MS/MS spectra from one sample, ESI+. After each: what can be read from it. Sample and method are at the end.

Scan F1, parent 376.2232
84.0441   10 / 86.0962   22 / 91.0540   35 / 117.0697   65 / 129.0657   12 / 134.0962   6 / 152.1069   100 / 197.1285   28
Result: Tentative composition C20H30N3O4+. This ion alone may not settle the call. Observed at 6.1 min.
Annotated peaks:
  197.1285: C10H17N2O2+
  152.1069: C9H14NO+
  134.0962: C9H12N+
  129.0657: C5H9N2O2+
  117.0697: C9H9+
  91.0540: C7H7+
  86.0962: C5H12N+
  84.0441: C4H6NO+

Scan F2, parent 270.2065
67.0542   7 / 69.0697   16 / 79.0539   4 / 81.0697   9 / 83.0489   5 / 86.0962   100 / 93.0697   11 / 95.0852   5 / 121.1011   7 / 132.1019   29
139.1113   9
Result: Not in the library, but it fragments like FA 10:1 amide of leucine offset by -14.0157 = -CH2. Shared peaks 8, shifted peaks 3. Ion C15H28NO3+, neutral C15H27NO3. Likely change: one CH2 fewer (demethylated form or lower homolog). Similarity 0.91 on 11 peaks. Observed at 6.2 min.
Annotated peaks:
  139.1113: C9H15O+
  132.1019: C6H14NO2+
  121.1011: C9H13+
  95.0852: C7H11+
  93.0697: C7H9+
  86.0962: C5H12N+
  83.0489: C5H7O+
  81.0697: C6H9+
  79.0539: C6H7+
  69.0697: C5H9+
  67.0542: C5H7+

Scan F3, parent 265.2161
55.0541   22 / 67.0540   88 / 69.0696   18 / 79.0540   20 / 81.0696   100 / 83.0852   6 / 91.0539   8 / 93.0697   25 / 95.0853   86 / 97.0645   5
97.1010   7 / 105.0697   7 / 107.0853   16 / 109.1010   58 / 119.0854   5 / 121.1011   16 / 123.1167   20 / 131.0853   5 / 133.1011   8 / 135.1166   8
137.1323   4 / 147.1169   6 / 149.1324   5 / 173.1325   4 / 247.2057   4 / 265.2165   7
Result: Ion formula C17H29O2+; adduct and structure open. Observed at 6.3 min.
Annotated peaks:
  265.2165: C17H29O2+ precursor
  247.2057: C17H27O+
  149.1324: C11H17+
  147.1169: C11H15+
  137.1323: C10H17+
  135.1166: C10H15+
  133.1011: C10H13+
  131.0853: C10H11+
  123.1167: C9H15+
  121.1011: C9H13+
  119.0854: C9H11+
  109.1010: C8H13+
  107.0853: C8H11+
  105.0697: C8H9+
  97.1010: C7H13+
  97.0645: C6H9O+
  95.0853: C7H11+
  93.0697: C7H9+
  91.0539: C7H7+
  83.0852: C6H11+
  81.0696: C6H9+
  79.0540: C6H7+
  69.0696: C5H9+
  67.0540: C5H7+
  55.0541: C4H7+

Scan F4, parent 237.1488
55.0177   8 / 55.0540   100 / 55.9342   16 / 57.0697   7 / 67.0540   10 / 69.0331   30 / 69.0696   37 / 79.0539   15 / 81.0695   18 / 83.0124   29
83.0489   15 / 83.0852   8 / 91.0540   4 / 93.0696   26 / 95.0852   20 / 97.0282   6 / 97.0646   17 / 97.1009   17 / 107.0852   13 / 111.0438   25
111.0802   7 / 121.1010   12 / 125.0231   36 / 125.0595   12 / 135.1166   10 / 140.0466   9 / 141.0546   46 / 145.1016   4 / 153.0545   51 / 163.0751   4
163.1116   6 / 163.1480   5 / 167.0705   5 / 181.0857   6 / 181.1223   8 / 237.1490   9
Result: Ion formula C14H21O3+; adduct and structure open. Observed at 5.9 min.
Annotated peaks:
  237.1490: C14H21O3+ precursor
  181.1223: C11H17O2+
  181.0857: C10H13O3+
  167.0705: C9H11O3+
  163.1480: C12H19+
  163.1116: C11H15O+
  163.0751: C10H11O2+
  153.0545: C8H9O3+
  145.1016: C11H13+
  141.0546: C7H9O3+
  135.1166: C10H15+
  125.0595: C7H9O2+
  125.0231: C6H5O3+
  121.1010: C9H13+
  111.0802: C7H11O+
  111.0438: C6H7O2+
  107.0852: C8H11+
  97.1009: C7H13+
  97.0646: C6H9O+
  97.0282: C5H5O2+
  95.0852: C7H11+
  93.0696: C7H9+
  91.0540: C7H7+
  83.0852: C6H11+
  83.0489: C5H7O+
  83.0124: C4H3O2+
  81.0695: C6H9+
  79.0539: C6H7+
  69.0696: C5H9+
  69.0331: C4H5O+
  67.0540: C5H7+
  57.0697: C4H9+
  55.0540: C4H7+
  55.0177: C3H3O+

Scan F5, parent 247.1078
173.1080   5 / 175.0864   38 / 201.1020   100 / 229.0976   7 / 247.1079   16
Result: C13H15N2O3+; most likely C13H14N2O3 as [M+H]+. No structure assigned. Observed at 6.0 min.
Chance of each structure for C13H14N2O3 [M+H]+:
  Cc1nc2cccc(OC(C)C(=O)O)c2nc1C (in silico) 6%
  2-[(6-methoxyquinolin-8-yl)amino]propanoic acid, COc1cc(NC(C)C(=O)O)c2ncccc2c1 4%
  something else 90%
Annotated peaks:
  247.1079: C13H15N2O3+ precursor
  229.0976: C13H13N2O2+
  201.1020: C12H13N2O+
  175.0864: C10H11N2O+
  173.1080: C11H13N2+

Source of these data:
Source: Amycolatopsis japonicum
Mass spectrometer: Orbitrap ID-X
Preparation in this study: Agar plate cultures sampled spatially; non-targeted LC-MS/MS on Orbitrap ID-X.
Setting: agar plate
Data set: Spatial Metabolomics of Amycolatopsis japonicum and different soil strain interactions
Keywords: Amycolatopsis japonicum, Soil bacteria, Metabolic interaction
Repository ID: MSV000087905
